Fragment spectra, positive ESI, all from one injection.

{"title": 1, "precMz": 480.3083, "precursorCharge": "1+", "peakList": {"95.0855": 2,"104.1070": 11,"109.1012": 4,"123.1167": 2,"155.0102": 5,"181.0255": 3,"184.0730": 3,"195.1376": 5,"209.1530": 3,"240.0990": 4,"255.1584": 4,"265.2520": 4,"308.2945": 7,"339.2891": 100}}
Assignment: LPE 18:1, C23H46NO7P, [M+H]+; lysophosphatidylethanolamine by its class-specific fragments. The chain is known only by its carbons and double bonds. Eluted at 1292 s.
Peak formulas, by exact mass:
  155.0102: C3H8O5P+
  195.1376: C12H19O2+
  240.0990: C8H19NO5P+
  265.2520: C18H33O+
  308.2945: C20H38NO+
  339.2891: C21H39O3+

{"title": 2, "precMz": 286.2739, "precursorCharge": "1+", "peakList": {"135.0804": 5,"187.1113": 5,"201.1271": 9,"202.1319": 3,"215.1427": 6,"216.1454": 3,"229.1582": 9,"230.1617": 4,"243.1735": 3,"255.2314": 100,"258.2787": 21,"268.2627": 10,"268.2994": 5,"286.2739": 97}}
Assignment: Ion C17H36NO2+, likely [M+H]+ of C17H35NO2; structure open. Class: Fatty Acyls. Eluted at 1296 s.
Peak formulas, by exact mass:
  255.2314: C16H31O2+ loss of CH5N
  258.2787: C16H36NO+ loss of CO
  268.2627: C17H34NO+ loss of H2O
  286.2739: C17H36NO2+ (precursor)
Candidates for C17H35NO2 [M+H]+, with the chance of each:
  0.32 N-(2-hydroxyethyl)-N-methyltetradecanamide, CCCCCCCCCCCCCC(=O)N(C)CCO
  0.05 2-(methylamino)ethyl tetradecanoate, CCCCCCCCCCCCCC(=O)OCCNC
  0.03 2-aminoethyl pentadecanoate, CCCCCCCCCCCCCCC(=O)OCCN
  0.60 not listed

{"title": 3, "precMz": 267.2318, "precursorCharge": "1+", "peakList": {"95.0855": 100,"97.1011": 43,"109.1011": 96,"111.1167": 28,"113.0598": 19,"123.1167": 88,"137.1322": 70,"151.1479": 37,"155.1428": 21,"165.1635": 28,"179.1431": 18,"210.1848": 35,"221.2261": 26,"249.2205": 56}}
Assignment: Ion C17H31O2+, likely [M+H]+ of C17H30O2; structure open. Eluted at 1305 s.
Peak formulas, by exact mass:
  95.0855: C7H11+
  97.1011: C7H13+
  109.1011: C8H13+
  111.1167: C8H15+
  113.0598: C6H9O2+
  123.1167: C9H15+
  137.1322: C10H17+
  151.1479: C11H19+
  155.1428: C10H19O+
  165.1635: C12H21+
  179.1431: C12H19O+ loss of C5H12O
  221.2261: C16H29+ loss of CH2O2
  249.2205: C17H29O+ loss of H2O
Candidates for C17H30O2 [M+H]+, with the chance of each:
  0.22 4-dodecyl-2-methyl-2H-furan-5-one, CCCCCCCCCCCCC1=CC(C)OC1=O
  0.07 Capensifuranone, CCCC(C)CC(C)CC(C)C1OC(=O)C(C)=C1C
  0.06 2-heptyl-4-hexyl-2H-furan-5-one, CCCCCCCC1C=C(CCCCCC)C(=O)O1
  0.65 not listed

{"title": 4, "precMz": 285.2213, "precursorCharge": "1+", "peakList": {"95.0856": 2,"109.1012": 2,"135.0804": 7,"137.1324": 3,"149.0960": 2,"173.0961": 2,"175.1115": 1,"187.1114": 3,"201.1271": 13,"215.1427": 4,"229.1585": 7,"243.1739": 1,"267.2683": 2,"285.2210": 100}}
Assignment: Composition C20H29O+; not identified further. Eluted at 1308 s.
Peak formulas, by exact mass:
  95.0856: C7H11+
  109.1012: C8H13+
  135.0804: C9H11O+
  137.1324: C10H17+
  149.0960: C10H13O+
  173.0961: C12H13O+
  175.1115: C12H15O+
  187.1114: C13H15O+ loss of C7H14
  201.1271: C14H17O+ loss of C6H12
  215.1427: C15H19O+ loss of C5H10
  229.1585: C16H21O+ loss of C4H8
  243.1739: C17H23O+ loss of C3H6
  285.2210: C20H29O+ (precursor)

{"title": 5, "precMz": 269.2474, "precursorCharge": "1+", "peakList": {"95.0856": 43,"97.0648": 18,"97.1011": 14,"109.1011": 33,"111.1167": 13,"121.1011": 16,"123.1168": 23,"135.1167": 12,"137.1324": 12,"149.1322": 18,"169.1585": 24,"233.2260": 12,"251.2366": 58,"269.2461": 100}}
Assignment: Ion formula probably C17H33O2+. Eluted at 1328 s.
Peak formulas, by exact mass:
  95.0856: C7H11+
  97.0648: C6H9O+
  97.1011: C7H13+
  109.1011: C8H13+
  111.1167: C8H15+
  121.1011: C9H13+
  123.1168: C9H15+
  135.1167: C10H15+
  137.1324: C10H17+
  169.1585: C11H21O+
  233.2260: C17H29+ loss of 2 H2O
  251.2366: C17H31O+ loss of H2O
  269.2461: C17H33O2+ (precursor)

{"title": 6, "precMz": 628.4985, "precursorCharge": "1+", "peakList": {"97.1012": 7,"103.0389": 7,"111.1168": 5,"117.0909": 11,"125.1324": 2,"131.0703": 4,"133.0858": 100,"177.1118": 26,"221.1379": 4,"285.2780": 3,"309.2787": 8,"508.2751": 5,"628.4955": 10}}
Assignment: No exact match. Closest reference: Polidocanol, CCCCCCCCCCCCOCCOCCOCCOCCOCCOCCOCCOCCOCCO ([M+NH4]+ 600.4681), shifted by +28.0313 (+C2H4). 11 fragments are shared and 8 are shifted. That gives C32H66O10 ([M+NH4]+). The link is tentative. Eluted at 1396 s.
Peak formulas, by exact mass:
  97.1012: C7H13+
  111.1168: C8H15+
  117.0909: C6H13O2+
  125.1324: C9H17+
  131.0703: C6H11O3+
  133.0858: C6H13O3+
  177.1118: C8H17O4+
  221.1379: C10H21O5+
  285.2780: C18H37O2+
  628.4955: C32H70NO10+ (precursor)

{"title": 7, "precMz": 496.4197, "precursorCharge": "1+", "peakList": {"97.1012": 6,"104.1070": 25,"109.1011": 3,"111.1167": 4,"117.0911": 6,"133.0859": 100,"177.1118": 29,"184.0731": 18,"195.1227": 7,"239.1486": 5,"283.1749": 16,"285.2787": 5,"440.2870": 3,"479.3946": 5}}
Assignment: Composition C26H58NO7+; not identified further. Class: Organooxygen compounds. Eluted at 1467 s.
Peak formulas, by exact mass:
  97.1012: C7H13+
  111.1167: C8H15+
  117.0911: C6H13O2+
  195.1227: C8H19O5+
  239.1486: C10H23O6+
  283.1749: C12H27O7+
  479.3946: C26H55O7+ loss of NH3

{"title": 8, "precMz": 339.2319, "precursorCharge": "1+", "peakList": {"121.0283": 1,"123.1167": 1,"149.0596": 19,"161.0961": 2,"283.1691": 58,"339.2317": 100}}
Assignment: Ion C23H31O2+, likely [M+H]+ of C23H30O2; structure open. Class: Benzene and substituted derivatives. Eluted at 1481 s.
Peak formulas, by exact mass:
  149.0596: C9H9O2+
  283.1691: C19H23O2+ loss of C4H8
  339.2317: C23H31O2+ (precursor)
Candidates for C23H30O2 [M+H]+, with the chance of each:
  0.12 CCOc1ccc(C(=O)c2cc(C(C)(C)C)cc(C(C)(C)C)c2)cc1 (in silico)
  0.88 not listed

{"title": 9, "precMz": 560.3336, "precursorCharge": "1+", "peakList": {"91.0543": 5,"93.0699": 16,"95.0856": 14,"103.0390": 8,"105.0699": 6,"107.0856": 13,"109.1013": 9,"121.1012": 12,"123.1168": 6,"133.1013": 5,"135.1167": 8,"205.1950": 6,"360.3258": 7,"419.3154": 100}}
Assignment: Composition C28H51NO8P+; not identified further. Class: Glycerophospholipids. Eluted at 1483 s.
Peak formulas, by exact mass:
  91.0543: C7H7+
  93.0699: C7H9+
  95.0856: C7H11+
  103.0390: C4H7O3+
  105.0699: C8H9+
  107.0856: C8H11+
  109.1013: C8H13+
  121.1012: C9H13+
  123.1168: C9H15+
  133.1013: C10H13+
  135.1167: C10H15+
  205.1950: C15H25+
  360.3258: C24H42NO+
  419.3154: C26H43O4+

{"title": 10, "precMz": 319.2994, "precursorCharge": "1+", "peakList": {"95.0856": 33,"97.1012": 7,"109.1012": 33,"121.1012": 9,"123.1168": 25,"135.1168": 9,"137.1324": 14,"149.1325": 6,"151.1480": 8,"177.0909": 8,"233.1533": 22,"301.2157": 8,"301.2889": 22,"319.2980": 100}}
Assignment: Composition C22H39O+; not identified further. Class: Fatty Acyls. Eluted at 1498 s.
Peak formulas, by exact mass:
  95.0856: C7H11+
  97.1012: C7H13+
  109.1012: C8H13+
  121.1012: C9H13+
  123.1168: C9H15+
  135.1168: C10H15+
  137.1324: C10H17+
  149.1325: C11H17+
  151.1480: C11H19+
  301.2889: C22H37+ loss of H2O
  319.2980: C22H39O+ (precursor)

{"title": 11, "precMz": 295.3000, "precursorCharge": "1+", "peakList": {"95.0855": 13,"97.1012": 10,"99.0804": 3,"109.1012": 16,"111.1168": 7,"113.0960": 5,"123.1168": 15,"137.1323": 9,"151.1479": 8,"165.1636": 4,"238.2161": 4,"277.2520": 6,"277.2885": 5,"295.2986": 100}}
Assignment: Ion formula probably C20H39O+. Eluted at 1512 s.
Peak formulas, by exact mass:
  95.0855: C7H11+
  97.1012: C7H13+
  99.0804: C6H11O+
  109.1012: C8H13+
  111.1168: C8H15+
  113.0960: C7H13O+
  123.1168: C9H15+
  137.1323: C10H17+
  151.1479: C11H19+
  165.1636: C12H21+
  277.2885: C20H37+ loss of H2O
  295.2986: C20H39O+ (precursor)

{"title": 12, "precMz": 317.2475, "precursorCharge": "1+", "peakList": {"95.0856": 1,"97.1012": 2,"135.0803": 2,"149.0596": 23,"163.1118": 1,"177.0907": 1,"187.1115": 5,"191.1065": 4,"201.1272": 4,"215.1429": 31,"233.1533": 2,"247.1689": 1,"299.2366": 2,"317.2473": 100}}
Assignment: Ion C21H33O2+, likely [M+H]+ of C21H32O2; structure open. Eluted at 1562 s.
Peak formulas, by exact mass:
  97.1012: C7H13+
  135.0803: C9H11O+
  149.0596: C9H9O2+
  187.1115: C13H15O+
  191.1065: C12H15O2+
  201.1272: C14H17O+
  215.1429: C15H19O+
  233.1533: C15H21O2+ loss of C6H12
  299.2366: C21H31O+ loss of H2O
  317.2473: C21H33O2+ (precursor)

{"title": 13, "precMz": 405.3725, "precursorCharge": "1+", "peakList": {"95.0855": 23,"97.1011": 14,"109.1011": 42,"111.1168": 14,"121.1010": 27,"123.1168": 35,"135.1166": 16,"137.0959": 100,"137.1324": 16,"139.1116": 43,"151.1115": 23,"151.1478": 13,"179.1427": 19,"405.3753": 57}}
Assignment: Ion formula probably C27H49O2+. Eluted at 1571 s.
Peak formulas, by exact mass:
  95.0855: C7H11+
  97.1011: C7H13+
  109.1011: C8H13+
  111.1168: C8H15+
  121.1010: C9H13+
  123.1168: C9H15+
  135.1166: C10H15+
  137.0959: C9H13O+
  137.1324: C10H17+
  139.1116: C9H15O+
  151.1115: C10H15O+
  151.1478: C11H19+
  179.1427: C12H19O+
  405.3753: C27H49O2+ (precursor)

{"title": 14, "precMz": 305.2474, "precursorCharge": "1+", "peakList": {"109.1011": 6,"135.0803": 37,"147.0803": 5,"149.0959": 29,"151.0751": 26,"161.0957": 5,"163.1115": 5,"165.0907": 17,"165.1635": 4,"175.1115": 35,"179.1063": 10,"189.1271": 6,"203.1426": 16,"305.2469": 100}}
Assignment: Composition C20H33O2+; not identified further. Eluted at 1625 s.
Peak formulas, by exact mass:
  109.1011: C8H13+
  135.0803: C9H11O+
  147.0803: C10H11O+
  149.0959: C10H13O+
  151.0751: C9H11O2+
  161.0957: C11H13O+
  163.1115: C11H15O+
  165.0907: C10H13O2+
  165.1635: C12H21+
  175.1115: C12H15O+
  179.1063: C11H15O2+
  189.1271: C13H17O+
  203.1426: C14H19O+
  305.2469: C20H33O2+ (precursor)

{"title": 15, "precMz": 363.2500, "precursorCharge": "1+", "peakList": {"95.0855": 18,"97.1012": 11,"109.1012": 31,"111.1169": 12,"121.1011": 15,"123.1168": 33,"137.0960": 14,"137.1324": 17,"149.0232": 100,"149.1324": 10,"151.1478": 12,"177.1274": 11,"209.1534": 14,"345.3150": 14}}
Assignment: Ion C22H35O4+, likely [M+H]+ of C22H34O4; structure open. Class: Benzene and substituted derivatives. Eluted at 1639 s.
Peak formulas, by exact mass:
  95.0855: C7H11+
  97.1012: C7H13+
  109.1012: C8H13+
  111.1169: C8H15+
  121.1011: C9H13+
  123.1168: C9H15+
  137.0960: C9H13O+
  137.1324: C10H17+
  149.0232: C8H5O3+
  149.1324: C11H17+
  151.1478: C11H19+
  177.1274: C12H17O+
  209.1534: C13H21O2+

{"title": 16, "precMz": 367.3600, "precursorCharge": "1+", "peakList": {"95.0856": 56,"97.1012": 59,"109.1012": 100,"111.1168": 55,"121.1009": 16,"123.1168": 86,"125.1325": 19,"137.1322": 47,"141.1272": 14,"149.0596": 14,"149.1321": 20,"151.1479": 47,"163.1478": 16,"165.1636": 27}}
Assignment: Ion C24H47O2+, likely [M+H]+ of C24H46O2; structure open. Eluted at 1719 s.
Peak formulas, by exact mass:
  95.0856: C7H11+
  97.1012: C7H13+
  109.1012: C8H13+
  111.1168: C8H15+
  121.1009: C9H13+
  123.1168: C9H15+
  125.1325: C9H17+
  137.1322: C10H17+
  141.1272: C9H17O+
  149.1321: C11H17+
  151.1479: C11H19+
  163.1478: C12H19+
  165.1636: C12H21+

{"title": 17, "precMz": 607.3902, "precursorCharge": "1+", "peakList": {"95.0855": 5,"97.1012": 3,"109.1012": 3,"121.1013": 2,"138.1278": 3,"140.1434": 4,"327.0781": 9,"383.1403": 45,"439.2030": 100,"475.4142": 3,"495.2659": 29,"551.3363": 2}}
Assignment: Ion C38H56O4P+, likely [M+H]+ of C38H55O4P; structure open. Class: Organic phosphoric acids and derivatives. Eluted at 1790 s.
Peak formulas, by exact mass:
  95.0855: C7H11+
  383.1403: C22H24O4P+
  439.2030: C26H32O4P+
  495.2659: C30H40O4P+
Candidates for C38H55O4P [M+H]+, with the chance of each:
  0.16 CC(C)(C)c1ccc(OP(=O)(Oc2ccc(C(C)(C)C)cc2C(C)(C)C)Oc2ccc(C(C)(C)C)cc2C(C)(C)C)cc1 (in silico)
  0.05 (2-tert-butylphenyl) bis(2,4-ditert-butylphenyl) phosphate, CC(C)(C)c1ccc(OP(=O)(Oc2ccccc2C(C)(C)C)Oc2ccc(C(C)(C)C)cc2C(C)(C)C)c(C(C)(C)C)c1
  0.79 not listed

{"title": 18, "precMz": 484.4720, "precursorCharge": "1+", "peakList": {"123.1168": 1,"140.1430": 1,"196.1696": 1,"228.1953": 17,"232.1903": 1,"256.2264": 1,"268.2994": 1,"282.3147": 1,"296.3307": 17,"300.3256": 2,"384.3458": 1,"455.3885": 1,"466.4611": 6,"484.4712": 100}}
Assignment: Ion C30H62NO3+, likely [M+H]+ of C30H61NO3; structure open. Class: Fatty Acyls. Eluted at 2017 s.
Peak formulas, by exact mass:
  228.1953: C13H26NO2+
  232.1903: C12H26NO3+
  296.3307: C20H42N+
  300.3256: C19H42NO+
  384.3458: C23H46NO3+
  466.4611: C30H60NO2+ loss of H2O
  484.4712: C30H62NO3+ (precursor)
Candidates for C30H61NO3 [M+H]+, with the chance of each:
  0.10 CCCCCCCCCCCCCCCCCC[N+](C)([O-])CCCCCCCCCCC(=O)O (in silico)
  0.04 9-carboxynonyl-(2-hydroxyoctadecyl)-dimethylazanium, CCCCCCCCCCCCCCCCC(O)C[N+](C)(C)CCCCCCCCCC(=O)[O-]
  0.86 not listed

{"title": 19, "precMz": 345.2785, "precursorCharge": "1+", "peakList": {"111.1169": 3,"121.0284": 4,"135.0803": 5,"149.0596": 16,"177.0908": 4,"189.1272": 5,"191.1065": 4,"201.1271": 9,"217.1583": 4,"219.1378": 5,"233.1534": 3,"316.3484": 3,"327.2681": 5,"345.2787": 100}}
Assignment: Composition C23H37O2+; not identified further. Eluted at 2018 s.
Peak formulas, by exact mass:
  111.1169: C8H15+
  121.0284: C7H5O2+
  135.0803: C9H11O+
  149.0596: C9H9O2+
  177.0908: C11H13O2+
  189.1272: C13H17O+
  191.1065: C12H15O2+
  201.1271: C14H17O+
  217.1583: C15H21O+
  219.1378: C14H19O2+
  233.1534: C15H21O2+
  327.2681: C23H35O+ loss of H2O
  345.2787: C23H37O2+ (precursor)

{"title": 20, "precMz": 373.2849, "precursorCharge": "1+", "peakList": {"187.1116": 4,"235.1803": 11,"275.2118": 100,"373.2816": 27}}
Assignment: Ion C23H37N2O2+, likely [M+H]+ of C23H36N2O2; structure open. Eluted at 2046 s.
Peak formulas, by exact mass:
  235.1803: C14H23N2O+
  275.2118: C17H27N2O+ loss of C6H10O
  373.2816: C23H37N2O2+ (precursor)

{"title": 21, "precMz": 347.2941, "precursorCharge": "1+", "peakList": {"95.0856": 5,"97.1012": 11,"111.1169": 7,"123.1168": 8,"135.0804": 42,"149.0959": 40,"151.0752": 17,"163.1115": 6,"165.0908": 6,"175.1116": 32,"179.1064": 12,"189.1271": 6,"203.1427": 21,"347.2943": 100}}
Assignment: Composition C23H39O2+; not identified further. Eluted at 2168 s.
Peak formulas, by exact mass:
  95.0856: C7H11+
  97.1012: C7H13+
  111.1169: C8H15+
  123.1168: C9H15+
  135.0804: C9H11O+
  149.0959: C10H13O+
  151.0752: C9H11O2+
  163.1115: C11H15O+
  165.0908: C10H13O2+
  175.1116: C12H15O+
  179.1064: C11H15O2+
  189.1271: C13H17O+
  203.1427: C14H19O+
  347.2943: C23H39O2+ (precursor)

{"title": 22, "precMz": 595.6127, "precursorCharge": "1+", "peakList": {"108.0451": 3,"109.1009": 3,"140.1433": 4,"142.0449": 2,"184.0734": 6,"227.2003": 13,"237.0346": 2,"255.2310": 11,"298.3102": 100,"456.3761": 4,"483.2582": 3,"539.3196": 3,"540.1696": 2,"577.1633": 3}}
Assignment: Composition C38H79N2O2+; not identified further. Eluted at 2190 s.
Peak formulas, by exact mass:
  140.1433: C9H18N+
  227.2003: C14H27O2+
  255.2310: C16H31O2+
  298.3102: C19H40NO+

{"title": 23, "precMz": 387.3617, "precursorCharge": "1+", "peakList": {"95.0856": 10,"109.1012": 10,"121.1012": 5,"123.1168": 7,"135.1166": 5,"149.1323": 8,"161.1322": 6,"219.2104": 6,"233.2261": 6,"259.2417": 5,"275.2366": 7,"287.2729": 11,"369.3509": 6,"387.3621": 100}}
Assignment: Composition C27H47O+; not identified further. Class: Steroids and steroid derivatives. Eluted at 2209 s.
Peak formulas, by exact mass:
  95.0856: C7H11+
  109.1012: C8H13+
  121.1012: C9H13+
  123.1168: C9H15+
  135.1166: C10H15+
  149.1323: C11H17+
  161.1322: C12H17+
  219.2104: C16H27+
  233.2261: C17H29+
  259.2417: C19H31+
  275.2366: C19H31O+
  287.2729: C21H35+
  369.3509: C27H45+ loss of H2O
  387.3621: C27H47O+ (precursor)

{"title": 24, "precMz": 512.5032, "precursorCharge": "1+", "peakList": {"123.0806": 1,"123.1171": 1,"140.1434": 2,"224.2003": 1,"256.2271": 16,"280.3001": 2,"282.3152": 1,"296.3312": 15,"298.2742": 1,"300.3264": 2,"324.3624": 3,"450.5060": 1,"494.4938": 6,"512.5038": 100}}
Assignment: Ion C32H66NO3+, likely [M+H]+ of C32H65NO3; structure open. Class: Fatty Acyls. Eluted at 2422 s.
Peak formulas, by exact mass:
  123.0806: C8H11O+
  123.1171: C9H15+
  140.1434: C9H18N+
  256.2271: C15H30NO2+
  280.3001: C19H38N+
  282.3152: C19H40N+
  296.3312: C20H42N+
  298.2742: C18H36NO2+
  300.3264: C19H42NO+
  324.3624: C22H46N+
  494.4938: C32H64NO2+ loss of H2O
  512.5038: C32H66NO3+ (precursor)

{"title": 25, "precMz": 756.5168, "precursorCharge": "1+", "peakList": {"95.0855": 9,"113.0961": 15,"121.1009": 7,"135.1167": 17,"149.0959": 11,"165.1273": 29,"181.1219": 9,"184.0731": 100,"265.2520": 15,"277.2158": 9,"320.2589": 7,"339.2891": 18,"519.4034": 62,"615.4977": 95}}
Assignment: Composition C41H75NO9P+; not identified further. Class: Glycerophospholipids. Eluted at 2433 s.
Peak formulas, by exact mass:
  95.0855: C7H11+
  113.0961: C7H13O+
  121.1009: C9H13+
  135.1167: C10H15+
  149.0959: C10H13O+
  165.1273: C11H17O+
  181.1219: C11H17O2+
  184.0731: C5H15NO4P+
  265.2520: C18H33O+
  277.2158: C18H29O2+
  320.2589: C20H34NO2+
  339.2891: C21H39O3+
  519.4034: C32H55O5+
  615.4977: C39H67O5+

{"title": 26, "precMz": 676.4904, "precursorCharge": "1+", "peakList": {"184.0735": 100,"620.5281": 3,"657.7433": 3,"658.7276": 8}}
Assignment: [M+H]+ of PC 28:1, C36H70NO8P (rule-based lipid annotation). Only the total of carbons and double bonds is known. Eluted at 2611 s.
Peak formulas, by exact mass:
  184.0735: C5H15NO4P+

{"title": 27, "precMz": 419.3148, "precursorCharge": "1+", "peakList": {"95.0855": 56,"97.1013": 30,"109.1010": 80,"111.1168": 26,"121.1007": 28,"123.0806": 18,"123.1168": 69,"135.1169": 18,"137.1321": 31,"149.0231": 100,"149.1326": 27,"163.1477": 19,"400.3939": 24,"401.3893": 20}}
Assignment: Composition C26H43O4+; not identified further. Eluted at 2673 s.
Peak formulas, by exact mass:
  95.0855: C7H11+
  97.1013: C7H13+
  109.1010: C8H13+
  111.1168: C8H15+
  121.1007: C9H13+
  123.0806: C8H11O+
  123.1168: C9H15+
  135.1169: C10H15+
  137.1321: C10H17+
  149.0231: C8H5O3+
  149.1326: C11H17+
  163.1477: C12H19+

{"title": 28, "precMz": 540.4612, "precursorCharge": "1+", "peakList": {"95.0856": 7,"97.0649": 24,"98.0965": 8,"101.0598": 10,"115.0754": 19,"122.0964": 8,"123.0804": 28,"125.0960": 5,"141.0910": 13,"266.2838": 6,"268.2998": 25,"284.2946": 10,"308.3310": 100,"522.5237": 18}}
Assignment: Composition C32H62NO5+; not identified further. Eluted at 2699 s.
Peak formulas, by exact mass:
  95.0856: C7H11+
  97.0649: C6H9O+
  98.0965: C6H12N+
  101.0598: C5H9O2+
  115.0754: C6H11O2+
  122.0964: C8H12N+
  123.0804: C8H11O+
  125.0960: C8H13O+
  141.0910: C8H13O2+
  266.2838: C18H36N+
  268.2998: C18H38N+
  284.2946: C18H38NO+
  308.3310: C21H42N+

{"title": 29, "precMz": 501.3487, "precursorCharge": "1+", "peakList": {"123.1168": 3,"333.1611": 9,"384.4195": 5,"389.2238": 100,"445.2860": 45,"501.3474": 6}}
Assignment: Ion C31H50O3P+, likely [M+H]+ of C31H49O3P; structure open. Class: Benzene and substituted derivatives. Eluted at 2755 s.
Peak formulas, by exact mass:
  333.1611: C19H26O3P+
  389.2238: C23H34O3P+
  445.2860: C27H42O3P+ loss of C4H8
  501.3474: C31H50O3P+ (precursor)

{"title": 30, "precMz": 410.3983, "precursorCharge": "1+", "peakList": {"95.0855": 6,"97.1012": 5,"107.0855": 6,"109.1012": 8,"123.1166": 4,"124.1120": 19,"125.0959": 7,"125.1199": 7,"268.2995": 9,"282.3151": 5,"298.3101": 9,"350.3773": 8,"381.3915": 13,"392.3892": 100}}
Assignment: Ion C26H52NO2+, likely [M+H]+ of C26H51NO2; structure open. Eluted at 2806 s.
Peak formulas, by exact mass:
  95.0855: C7H11+
  97.1012: C7H13+
  107.0855: C8H11+
  109.1012: C8H13+
  123.1166: C9H15+
  124.1120: C8H14N+
  125.0959: C8H13O+
  268.2995: C18H38N+
  282.3151: C19H40N+
  298.3101: C19H40NO+
  350.3773: C24H48N+ loss of C2H4O2
  392.3892: C26H50NO+ loss of H2O

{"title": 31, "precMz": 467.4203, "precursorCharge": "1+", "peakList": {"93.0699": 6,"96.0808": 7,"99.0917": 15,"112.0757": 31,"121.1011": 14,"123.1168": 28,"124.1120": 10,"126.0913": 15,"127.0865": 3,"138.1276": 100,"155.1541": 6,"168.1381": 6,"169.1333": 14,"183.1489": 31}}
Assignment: Composition C28H55N2O3+; not identified further. Class: Fatty Acyls. Eluted at 2817 s.
Peak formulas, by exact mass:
  93.0699: C7H9+
  96.0808: C6H10N+
  99.0917: C5H11N2+
  112.0757: C6H10NO+
  121.1011: C9H13+
  123.1168: C9H15+
  124.1120: C8H14N+
  126.0913: C7H12NO+
  138.1276: C9H16N+
  155.1541: C9H19N2+
  168.1381: C10H18NO+
  169.1333: C9H17N2O+
  183.1489: C10H19N2O+

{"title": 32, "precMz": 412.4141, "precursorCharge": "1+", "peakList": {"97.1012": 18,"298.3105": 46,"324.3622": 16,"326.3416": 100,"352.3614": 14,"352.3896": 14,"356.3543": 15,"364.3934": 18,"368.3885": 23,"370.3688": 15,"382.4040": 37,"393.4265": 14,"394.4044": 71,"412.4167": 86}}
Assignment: Ion C26H54NO2+, likely [M+H]+ of C26H53NO2; structure open. Eluted at 2823 s.
Peak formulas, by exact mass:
  97.1012: C7H13+
  298.3105: C19H40NO+
  324.3622: C22H46N+ loss of C4H8O2
  326.3416: C21H44NO+ loss of C5H10O
  356.3543: C22H46NO2+ loss of C4H8
  364.3934: C25H50N+ loss of CH4O2
  368.3885: C24H50NO+ loss of C2H4O
  370.3688: C23H48NO2+ loss of C3H6
  382.4040: C25H52NO+ loss of CH2O
  394.4044: C26H52NO+ loss of H2O
  412.4167: C26H54NO2+ (precursor)

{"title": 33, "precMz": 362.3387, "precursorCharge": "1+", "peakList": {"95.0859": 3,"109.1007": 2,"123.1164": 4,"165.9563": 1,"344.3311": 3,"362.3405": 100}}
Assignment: Ion C24H44NO+; neutral C24H43NO, RDBE 4; structure open. Eluted at 2881 s.
Peak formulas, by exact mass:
  95.0859: C7H11+
  109.1007: C8H13+
  123.1164: C9H15+
  344.3311: C24H42N+ loss of H2O
  362.3405: C24H44NO+ (precursor)

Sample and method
Organism or sample type: Homo sapiens
Mass spectrometer: LTQ Orbitrap Velos
Treatment: mock infection
Time: 36 h
Method: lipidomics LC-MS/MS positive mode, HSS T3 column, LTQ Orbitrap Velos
Material: primary human airway epithelial cells
Dataset: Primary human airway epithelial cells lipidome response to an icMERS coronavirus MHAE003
